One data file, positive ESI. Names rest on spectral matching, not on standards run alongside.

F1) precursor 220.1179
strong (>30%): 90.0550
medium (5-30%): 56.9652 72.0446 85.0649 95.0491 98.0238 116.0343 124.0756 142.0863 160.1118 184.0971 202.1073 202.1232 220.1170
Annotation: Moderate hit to pantothenic acid, CC(C)(CO)C(O)C(=O)NCCC(=O)O; C9H17NO5 as [M+H]+. The formula is firmer than the structure. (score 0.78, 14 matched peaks). Retention time: 34 s.
Fragment ions: 72.0446 C3H6NO+; 85.0649 C5H9O+; 90.0550 C3H8NO2+; 95.0491 C6H7O+; 98.0238 C4H4NO2+; 116.0343 C4H6NO3+; 124.0756 C7H10NO+; 142.0863 C7H12NO2+; 184.0971 C9H14NO3+; 202.1073 C9H16NO4+; 220.1170 precursor

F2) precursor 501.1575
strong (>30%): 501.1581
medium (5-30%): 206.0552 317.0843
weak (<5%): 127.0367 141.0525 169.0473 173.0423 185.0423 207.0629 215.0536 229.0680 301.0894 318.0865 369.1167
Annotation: Composition C20H30NaO13+; not identified further. Likely class: Organooxygen compounds. Retention time: 32 s.
Fragment ions: 127.0367 C4H8NaO3+; 169.0473 C6H10NaO4+; 185.0423 C6H10NaO5+; 206.0552 C9H11NaO4+•; 207.0629 C9H12NaO4+; 229.0680 C8H14NaO6+; 317.0843 C11H18NaO9+; 369.1167 C15H22NaO9+; 501.1581 precursor

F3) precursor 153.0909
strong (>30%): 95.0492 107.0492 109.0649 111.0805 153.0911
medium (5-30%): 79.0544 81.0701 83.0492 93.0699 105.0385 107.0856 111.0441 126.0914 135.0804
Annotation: Composition C9H13O2+; not identified further. Retention time: 35 s.
Fragment ions: 79.0544 C6H7+; 81.0701 C6H9+; 83.0492 C5H7O+; 93.0699 C7H9+; 95.0492 C6H7O+; 107.0492 C7H7O+; 107.0856 C8H11+; 109.0649 C7H9O+; 111.0441 C6H7O2+; 111.0805 C7H11O+; 153.0911 precursor

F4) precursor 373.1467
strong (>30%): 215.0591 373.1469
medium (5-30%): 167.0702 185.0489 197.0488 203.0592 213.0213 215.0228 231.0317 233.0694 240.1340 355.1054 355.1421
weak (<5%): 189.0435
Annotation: No confident match or formula. Retention time: 37 s.

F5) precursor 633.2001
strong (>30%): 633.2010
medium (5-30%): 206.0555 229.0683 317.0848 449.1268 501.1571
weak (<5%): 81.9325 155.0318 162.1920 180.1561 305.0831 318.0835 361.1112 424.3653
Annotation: Ion C25H38NaO17+, likely [M+Na]+ of C25H38O17; structure open. Retention time: 31 s.
Fragment ions: 155.0318 C5H8NaO4+; 206.0555 C9H11NaO4+•; 229.0683 C8H14NaO6+; 317.0848 C11H18NaO9+; 361.1112 C13H22NaO10+; 449.1268 C16H26NaO13+; 501.1571 C20H30NaO13+; 633.2010 precursor

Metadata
MS platform: Q Exactive
This injection: run type: blank; method: C18 RP-UHPLC Q Exactive positive
Dataset: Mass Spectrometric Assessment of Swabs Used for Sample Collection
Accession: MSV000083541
